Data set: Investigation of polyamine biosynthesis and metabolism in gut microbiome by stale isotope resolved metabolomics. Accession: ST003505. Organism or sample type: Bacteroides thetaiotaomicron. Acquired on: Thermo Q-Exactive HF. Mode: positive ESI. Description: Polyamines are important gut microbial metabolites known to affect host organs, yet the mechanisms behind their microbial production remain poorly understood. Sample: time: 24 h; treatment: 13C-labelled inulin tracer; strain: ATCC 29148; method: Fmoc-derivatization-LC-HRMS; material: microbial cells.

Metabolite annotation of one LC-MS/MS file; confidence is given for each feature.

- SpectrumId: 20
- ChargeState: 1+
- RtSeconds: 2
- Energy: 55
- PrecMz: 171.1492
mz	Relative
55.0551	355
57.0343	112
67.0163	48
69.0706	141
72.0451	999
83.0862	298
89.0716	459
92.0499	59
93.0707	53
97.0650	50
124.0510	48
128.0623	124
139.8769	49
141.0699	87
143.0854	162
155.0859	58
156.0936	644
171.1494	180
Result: Likely formula C9H18N2O ([M+H]+, ion C9H19N2O+). Confidence 0.92.
Peak formulas, by exact mass: m/z 171.1494 precursor | m/z 97.0650 C6H9O+ | m/z 93.0707 C7H9+ | m/z 92.0499 C6H6N+ | m/z 89.0716 C3H9N2O+ | m/z 83.0862 C6H11+ | m/z 72.0451 C3H6NO+ | m/z 69.0706 C5H9+ | m/z 57.0343 C3H5O+ | m/z 55.0551 C4H7+
Structure candidates for C9H18N2O [M+H]+, most likely first: 3-Cyclohexyl-1,1-dimethylurea, CN(C)C(=O)NC1CCCCC1 0.24 | not listed 0.76

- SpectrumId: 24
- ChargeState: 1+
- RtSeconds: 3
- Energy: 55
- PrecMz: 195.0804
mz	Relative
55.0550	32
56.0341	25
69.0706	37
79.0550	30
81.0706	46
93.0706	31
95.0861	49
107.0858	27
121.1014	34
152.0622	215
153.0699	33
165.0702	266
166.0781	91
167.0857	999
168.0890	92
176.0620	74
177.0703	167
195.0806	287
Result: Composition C14H11O+; not identified further. Confidence 1.00.
Peak formulas, by exact mass: m/z 195.0806 precursor | m/z 177.0703 C14H9+ | m/z 167.0857 C13H11+ | m/z 165.0702 C13H9+ | m/z 152.0622 C12H8+•

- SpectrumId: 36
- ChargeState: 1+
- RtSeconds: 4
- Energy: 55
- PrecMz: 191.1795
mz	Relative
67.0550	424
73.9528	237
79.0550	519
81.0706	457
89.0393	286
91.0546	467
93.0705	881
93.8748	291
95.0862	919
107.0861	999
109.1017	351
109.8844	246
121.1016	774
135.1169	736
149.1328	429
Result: Composition C14H23+; not identified further. Confidence 1.00.
Peak formulas, by exact mass: m/z 149.1328 C11H17+ | m/z 135.1169 C10H15+ | m/z 121.1016 C9H13+ | m/z 109.1017 C8H13+ | m/z 107.0861 C8H11+ | m/z 95.0862 C7H11+ | m/z 93.0705 C7H9+ | m/z 91.0546 C7H7+ | m/z 81.0706 C6H9+ | m/z 79.0550 C6H7+ | m/z 67.0550 C5H7+

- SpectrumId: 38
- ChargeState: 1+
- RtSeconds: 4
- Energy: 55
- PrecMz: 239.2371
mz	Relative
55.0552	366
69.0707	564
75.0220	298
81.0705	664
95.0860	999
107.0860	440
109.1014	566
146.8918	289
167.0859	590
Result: Composition C16H31O+; not identified further. Confidence 0.98.
Peak formulas, by exact mass: m/z 109.1014 C8H13+ | m/z 107.0860 C8H11+ | m/z 95.0860 C7H11+ | m/z 81.0705 C6H9+ | m/z 69.0707 C5H9+ | m/z 55.0552 C4H7+
Structure candidates for C16H30O [M+H]+, most likely first: C=CCCCCCCCCCCCCC(C)=O (in silico) 0.17 | 15-Hexadecenal, C=CCCCCCCCCCCCCCC=O 0.06 | not listed 0.77

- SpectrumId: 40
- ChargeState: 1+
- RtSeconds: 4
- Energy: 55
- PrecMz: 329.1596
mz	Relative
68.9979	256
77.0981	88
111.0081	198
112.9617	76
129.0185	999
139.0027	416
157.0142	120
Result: Composition C16H25O7+; not identified further. Confidence 0.99.
Peak formulas, by exact mass: m/z 157.0142 C6H5O5+ | m/z 129.0185 C5H5O4+ | m/z 111.0081 C5H3O3+ | m/z 68.9979 C3HO2+
Structure candidates for C16H26O8 [M+H-H2O]+, most likely first: CCCCCCCCOC(=O)CC(O)(CC(=O)OC(C)=O)C(=O)O 0.10 | CCCCOC(=O)CC(O)(CC(=O)OCCCC)C(=O)OC(C)=O 0.09 | CCCCOC(=O)CC(O)(CC(=O)OC(C)=O)C(=O)OCCCC 0.09 | 3-acetyloxycarbonyl-3-hydroxy-5-octoxy-5-oxopentanoic acid, CCCCCCCCOC(=O)CC(O)(CC(=O)O)C(=O)OC(C)=O 0.05 | CCCCC(CC)COC(=O)CC(O)(CC(=O)OC(C)=O)C(=O)O 0.05 | not listed 0.62

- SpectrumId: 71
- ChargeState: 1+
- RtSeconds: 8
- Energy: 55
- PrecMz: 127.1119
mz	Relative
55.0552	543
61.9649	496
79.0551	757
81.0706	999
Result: Composition C8H15O+; not identified further. Confidence 0.98.
Peak formulas, by exact mass: m/z 81.0706 C6H9+ | m/z 79.0551 C6H7+ | m/z 55.0552 C4H7+

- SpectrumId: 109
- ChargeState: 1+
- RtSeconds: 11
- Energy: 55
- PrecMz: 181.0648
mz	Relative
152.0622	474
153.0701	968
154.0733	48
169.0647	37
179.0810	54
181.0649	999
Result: Composition C13H9O+; not identified further. Confidence 1.00.
Peak formulas, by exact mass: m/z 181.0649 precursor | m/z 153.0701 C12H9+ | m/z 152.0622 C12H8+•

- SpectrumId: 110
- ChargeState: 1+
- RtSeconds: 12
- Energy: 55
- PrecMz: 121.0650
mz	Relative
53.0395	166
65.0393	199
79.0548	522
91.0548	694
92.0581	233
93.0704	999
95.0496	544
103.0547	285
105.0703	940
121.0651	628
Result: Composition C8H9O+; not identified further. Confidence 1.00.
Peak formulas, by exact mass: m/z 121.0651 precursor | m/z 103.0547 C8H7+ | m/z 95.0496 C6H7O+ | m/z 93.0704 C7H9+ | m/z 91.0548 C7H7+ | m/z 79.0548 C6H7+ | m/z 65.0393 C5H5+ | m/z 53.0395 C4H5+

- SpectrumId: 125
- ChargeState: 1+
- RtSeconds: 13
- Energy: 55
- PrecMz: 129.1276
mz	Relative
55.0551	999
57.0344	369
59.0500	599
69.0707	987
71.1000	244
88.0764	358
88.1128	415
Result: Likely formula C8H16O ([M+H]+, ion C8H17O+). Confidence 0.93.
Peak formulas, by exact mass: m/z 69.0707 C5H9+ | m/z 59.0500 C3H7O+ | m/z 57.0344 C3H5O+ | m/z 55.0551 C4H7+
Structure candidates for C8H16O [M+H]+, most likely first: 1-Octen-3-ol, C=CC(O)CCCCC 0.23 | 2-Octanone, CCCCCCC(C)=O 0.07 | 5-Methylheptan-2-one, CCC(C)CCC(C)=O 0.04 | not listed 0.66

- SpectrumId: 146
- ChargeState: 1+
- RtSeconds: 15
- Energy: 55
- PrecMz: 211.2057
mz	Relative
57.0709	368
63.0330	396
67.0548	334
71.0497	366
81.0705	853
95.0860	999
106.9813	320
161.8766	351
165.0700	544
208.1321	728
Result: Composition C14H27O+; not identified further. Confidence 0.91.
Peak formulas, by exact mass: m/z 95.0860 C7H11+ | m/z 81.0705 C6H9+ | m/z 71.0497 C4H7O+ | m/z 67.0548 C5H7+ | m/z 57.0709 C4H9+

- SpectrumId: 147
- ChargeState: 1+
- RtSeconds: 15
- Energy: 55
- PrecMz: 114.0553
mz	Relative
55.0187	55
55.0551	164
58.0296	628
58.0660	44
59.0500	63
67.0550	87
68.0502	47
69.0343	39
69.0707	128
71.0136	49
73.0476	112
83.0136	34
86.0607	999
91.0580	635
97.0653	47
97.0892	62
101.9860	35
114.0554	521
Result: Composition C5H8NO2+; not identified further. Confidence 0.98.
Peak formulas, by exact mass: m/z 114.0554 precursor | m/z 86.0607 C4H8NO+ | m/z 71.0136 C3H3O2+ | m/z 68.0502 C4H6N+ | m/z 59.0500 C3H7O+ | m/z 58.0660 C3H8N+ | m/z 58.0296 C2H4NO+ | m/z 55.0551 C4H7+ | m/z 55.0187 C3H3O+
Structure candidates, most likely first: 4-(methylamino)-4-oxobutanoic acid, CNC(=O)CCC(=O)O as [M+H-H2O]+ 0.18 | N-Methylsuccinimide, CN1C(=O)CCC1=O as [M+H]+ 0.06 | not listed 0.76

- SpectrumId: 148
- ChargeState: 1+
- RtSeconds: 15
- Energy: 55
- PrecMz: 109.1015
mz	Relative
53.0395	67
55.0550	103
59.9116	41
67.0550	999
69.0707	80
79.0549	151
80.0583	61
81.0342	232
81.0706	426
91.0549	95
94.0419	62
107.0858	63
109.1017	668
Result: Composition C8H13+; not identified further. Confidence 1.00.
Peak formulas, by exact mass: m/z 109.1017 precursor | m/z 81.0706 C6H9+ | m/z 79.0549 C6H7+ | m/z 69.0707 C5H9+ | m/z 67.0550 C5H7+ | m/z 55.0550 C4H7+ | m/z 53.0395 C4H5+

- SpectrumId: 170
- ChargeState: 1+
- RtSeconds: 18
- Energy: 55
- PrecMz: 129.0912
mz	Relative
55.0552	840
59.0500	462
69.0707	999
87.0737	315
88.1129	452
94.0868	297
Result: Likely formula C7H12O2 ([M+H]+, ion C7H13O2+). Confidence 0.97.
Peak formulas, by exact mass: m/z 69.0707 C5H9+ | m/z 59.0500 C3H7O+ | m/z 55.0552 C4H7+
Structure candidates for C7H12O2 [M+H]+, most likely first: Cyclohexanecarboxylic acid, O=C(O)C1CCCCC1 0.06 | 5-propyloxolan-2-one, CCCC1CCC(=O)O1 0.04 | not listed 0.90

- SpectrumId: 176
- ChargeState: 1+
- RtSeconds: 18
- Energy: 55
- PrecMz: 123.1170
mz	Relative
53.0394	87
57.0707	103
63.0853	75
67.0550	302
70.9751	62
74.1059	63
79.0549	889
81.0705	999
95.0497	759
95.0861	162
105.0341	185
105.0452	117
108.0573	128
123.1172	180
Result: Composition C9H15+; not identified further. Confidence 0.98.
Peak formulas, by exact mass: m/z 123.1172 precursor | m/z 95.0861 C7H11+ | m/z 81.0705 C6H9+ | m/z 79.0549 C6H7+ | m/z 67.0550 C5H7+ | m/z 57.0707 C4H9+ | m/z 53.0394 C4H5+

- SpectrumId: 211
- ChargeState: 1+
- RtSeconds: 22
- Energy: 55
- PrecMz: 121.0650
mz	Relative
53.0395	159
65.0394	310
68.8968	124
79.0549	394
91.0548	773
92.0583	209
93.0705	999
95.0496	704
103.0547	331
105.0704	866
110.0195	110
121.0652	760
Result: Composition C8H9O+; not identified further. Confidence 1.00.
Peak formulas, by exact mass: m/z 121.0652 precursor | m/z 103.0547 C8H7+ | m/z 95.0496 C6H7O+ | m/z 93.0705 C7H9+ | m/z 91.0548 C7H7+ | m/z 79.0549 C6H7+ | m/z 65.0394 C5H5+ | m/z 53.0395 C4H5+

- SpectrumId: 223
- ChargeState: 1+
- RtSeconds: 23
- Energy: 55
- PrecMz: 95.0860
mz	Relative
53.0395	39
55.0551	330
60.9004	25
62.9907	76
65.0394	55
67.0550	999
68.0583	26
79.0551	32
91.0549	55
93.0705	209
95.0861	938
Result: Composition C7H11+; not identified further. Confidence 1.00.
Peak formulas, by exact mass: m/z 95.0861 precursor | m/z 67.0550 C5H7+ | m/z 65.0394 C5H5+ | m/z 55.0551 C4H7+

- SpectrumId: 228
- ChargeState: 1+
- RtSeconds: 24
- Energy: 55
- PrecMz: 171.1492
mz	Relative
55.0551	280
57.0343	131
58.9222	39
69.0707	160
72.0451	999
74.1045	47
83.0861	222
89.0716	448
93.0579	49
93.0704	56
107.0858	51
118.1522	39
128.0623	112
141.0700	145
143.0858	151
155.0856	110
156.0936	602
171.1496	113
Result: Likely formula C9H18N2O ([M+H]+, ion C9H19N2O+). Confidence 0.92.
Peak formulas, by exact mass: m/z 171.1496 precursor | m/z 107.0858 C8H11+ | m/z 93.0704 C7H9+ | m/z 89.0716 C3H9N2O+ | m/z 83.0861 C6H11+ | m/z 72.0451 C3H6NO+ | m/z 69.0707 C5H9+ | m/z 57.0343 C3H5O+ | m/z 55.0551 C4H7+
Structure candidates for C9H18N2O [M+H]+, most likely first: 3-Cyclohexyl-1,1-dimethylurea, CN(C)C(=O)NC1CCCCC1 0.19 | not listed 0.81

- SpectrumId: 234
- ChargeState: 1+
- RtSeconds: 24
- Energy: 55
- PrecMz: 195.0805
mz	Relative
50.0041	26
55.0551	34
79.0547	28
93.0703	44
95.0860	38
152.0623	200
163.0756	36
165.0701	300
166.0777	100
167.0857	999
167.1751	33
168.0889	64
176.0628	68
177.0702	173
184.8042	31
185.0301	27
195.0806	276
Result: Composition C14H11O+; not identified further. Confidence 1.00.
Peak formulas, by exact mass: m/z 195.0806 precursor | m/z 177.0702 C14H9+ | m/z 167.0857 C13H11+ | m/z 166.0777 C13H10+• | m/z 165.0701 C13H9+ | m/z 152.0623 C12H8+•

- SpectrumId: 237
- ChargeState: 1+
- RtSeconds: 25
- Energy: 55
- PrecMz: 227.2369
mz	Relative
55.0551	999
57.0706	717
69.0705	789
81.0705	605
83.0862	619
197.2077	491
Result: Composition C15H31O+; not identified further. Confidence 1.00.
Peak formulas, by exact mass: m/z 83.0862 C6H11+ | m/z 81.0705 C6H9+ | m/z 69.0705 C5H9+ | m/z 57.0706 C4H9+ | m/z 55.0551 C4H7+

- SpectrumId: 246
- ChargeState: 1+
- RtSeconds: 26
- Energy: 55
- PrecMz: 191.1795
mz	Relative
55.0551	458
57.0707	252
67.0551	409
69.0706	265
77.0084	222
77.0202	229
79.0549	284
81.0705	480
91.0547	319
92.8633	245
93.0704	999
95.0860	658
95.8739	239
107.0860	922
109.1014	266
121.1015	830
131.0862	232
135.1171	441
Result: Composition C14H23+; not identified further. Confidence 1.00.
Peak formulas, by exact mass: m/z 135.1171 C10H15+ | m/z 121.1015 C9H13+ | m/z 109.1014 C8H13+ | m/z 107.0860 C8H11+ | m/z 95.0860 C7H11+ | m/z 93.0704 C7H9+ | m/z 91.0547 C7H7+ | m/z 81.0705 C6H9+ | m/z 79.0549 C6H7+ | m/z 69.0706 C5H9+ | m/z 67.0551 C5H7+ | m/z 57.0707 C4H9+ | m/z 55.0551 C4H7+

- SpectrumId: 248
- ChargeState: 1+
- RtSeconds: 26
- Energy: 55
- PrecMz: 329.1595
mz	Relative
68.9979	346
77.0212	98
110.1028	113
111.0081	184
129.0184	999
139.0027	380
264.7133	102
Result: Composition C16H25O7+; not identified further. Likely class: Carboxylic acids and derivatives. Confidence 0.99.
Peak formulas, by exact mass: m/z 129.0184 C5H5O4+ | m/z 111.0081 C5H3O3+ | m/z 68.9979 C3HO2+
Structure candidates for C16H26O8 [M+H-H2O]+, most likely first: CCCCCCCCOC(=O)CC(O)(CC(=O)OC(C)=O)C(=O)O 0.10 | CCCCOC(=O)CC(O)(CC(=O)OCCCC)C(=O)OC(C)=O 0.09 | CCCCOC(=O)CC(O)(CC(=O)OC(C)=O)C(=O)OCCCC 0.09 | 3-acetyloxycarbonyl-3-hydroxy-5-octoxy-5-oxopentanoic acid, CCCCCCCCOC(=O)CC(O)(CC(=O)O)C(=O)OC(C)=O 0.05 | CCCCC(CC)COC(=O)CC(O)(CC(=O)OC(C)=O)C(=O)O 0.05 | not listed 0.62

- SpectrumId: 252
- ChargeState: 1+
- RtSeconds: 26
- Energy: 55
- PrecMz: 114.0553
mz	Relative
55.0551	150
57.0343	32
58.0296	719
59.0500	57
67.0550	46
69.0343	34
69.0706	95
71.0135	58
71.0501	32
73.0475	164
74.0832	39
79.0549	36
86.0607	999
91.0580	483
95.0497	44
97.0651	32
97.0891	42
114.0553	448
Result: Composition C5H8NO2+; not identified further. Confidence 0.98.
Peak formulas, by exact mass: m/z 114.0553 precursor | m/z 86.0607 C4H8NO+ | m/z 71.0135 C3H3O2+ | m/z 59.0500 C3H7O+ | m/z 58.0296 C2H4NO+ | m/z 55.0551 C4H7+
Structure candidates, most likely first: 4-(methylamino)-4-oxobutanoic acid, CNC(=O)CCC(=O)O as [M+H-H2O]+ 0.18 | N-Methylsuccinimide, CN1C(=O)CCC1=O as [M+H]+ 0.06 | not listed 0.76

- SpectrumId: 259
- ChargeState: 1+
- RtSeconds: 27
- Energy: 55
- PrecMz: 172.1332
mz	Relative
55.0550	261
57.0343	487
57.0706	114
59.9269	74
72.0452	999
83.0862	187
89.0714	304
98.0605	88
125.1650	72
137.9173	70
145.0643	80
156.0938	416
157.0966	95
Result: Composition C9H18NO2+; not identified further. Confidence 0.97.
Peak formulas, by exact mass: m/z 98.0605 C5H8NO+ | m/z 83.0862 C6H11+ | m/z 72.0452 C3H6NO+ | m/z 57.0706 C4H9+ | m/z 57.0343 C3H5O+ | m/z 55.0550 C4H7+

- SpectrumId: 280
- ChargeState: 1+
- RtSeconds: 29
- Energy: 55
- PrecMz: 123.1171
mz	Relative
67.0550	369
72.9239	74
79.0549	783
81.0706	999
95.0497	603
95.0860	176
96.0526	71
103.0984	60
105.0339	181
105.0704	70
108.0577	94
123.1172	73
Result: Composition C9H15+; not identified further. Confidence 1.00.
Peak formulas, by exact mass: m/z 123.1172 precursor | m/z 95.0860 C7H11+ | m/z 81.0706 C6H9+ | m/z 79.0549 C6H7+ | m/z 67.0550 C5H7+

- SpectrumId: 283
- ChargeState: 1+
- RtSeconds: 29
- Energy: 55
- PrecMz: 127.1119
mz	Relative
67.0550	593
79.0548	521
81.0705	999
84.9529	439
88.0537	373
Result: Composition C8H15O+; not identified further. Confidence 0.98.
Peak formulas, by exact mass: m/z 81.0705 C6H9+ | m/z 79.0548 C6H7+ | m/z 67.0550 C5H7+

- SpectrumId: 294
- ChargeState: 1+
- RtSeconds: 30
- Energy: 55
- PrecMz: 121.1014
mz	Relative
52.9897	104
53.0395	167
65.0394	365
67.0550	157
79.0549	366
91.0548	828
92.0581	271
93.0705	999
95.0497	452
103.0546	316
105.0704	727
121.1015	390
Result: Composition C9H13+; not identified further. Confidence 1.00.
Peak formulas, by exact mass: m/z 121.1015 precursor | m/z 105.0704 C8H9+ | m/z 93.0705 C7H9+ | m/z 91.0548 C7H7+ | m/z 79.0549 C6H7+ | m/z 67.0550 C5H7+ | m/z 65.0394 C5H5+ | m/z 53.0395 C4H5+

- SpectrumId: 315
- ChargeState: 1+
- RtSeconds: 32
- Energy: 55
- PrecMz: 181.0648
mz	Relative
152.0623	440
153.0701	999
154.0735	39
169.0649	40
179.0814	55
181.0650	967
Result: Composition C13H9O+; not identified further. Confidence 1.00.
Peak formulas, by exact mass: m/z 181.0650 precursor | m/z 153.0701 C12H9+ | m/z 152.0623 C12H8+•

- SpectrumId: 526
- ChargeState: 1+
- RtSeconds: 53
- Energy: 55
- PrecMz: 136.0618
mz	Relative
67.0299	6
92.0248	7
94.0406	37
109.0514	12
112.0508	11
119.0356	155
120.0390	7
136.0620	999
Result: Composition C5H6N5+; not identified further. Confidence 1.00.
Peak formulas, by exact mass: m/z 136.0620 precursor | m/z 119.0356 C5H3N4+ | m/z 109.0514 C4H5N4+ | m/z 94.0406 C4H4N3+ | m/z 92.0248 C4H2N3+

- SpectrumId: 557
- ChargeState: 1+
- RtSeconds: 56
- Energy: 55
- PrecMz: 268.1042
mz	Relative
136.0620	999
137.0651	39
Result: C10H13N5O4, seen as [M+H]+; assigned to Adenosine, Nc1ncnc2c1ncn2C1OC(CO)C(O)C1O. Likely class: Purine nucleosides. Confidence 0.92.
Peak formulas, by exact mass: m/z 136.0620 C5H6N5+ protonated adenine
Structure candidates for C10H13N5O4 [M+H]+, most likely first: Adenosine, Nc1ncnc2c1ncn2C1OC(CO)C(O)C1O 0.92 | not listed 0.08
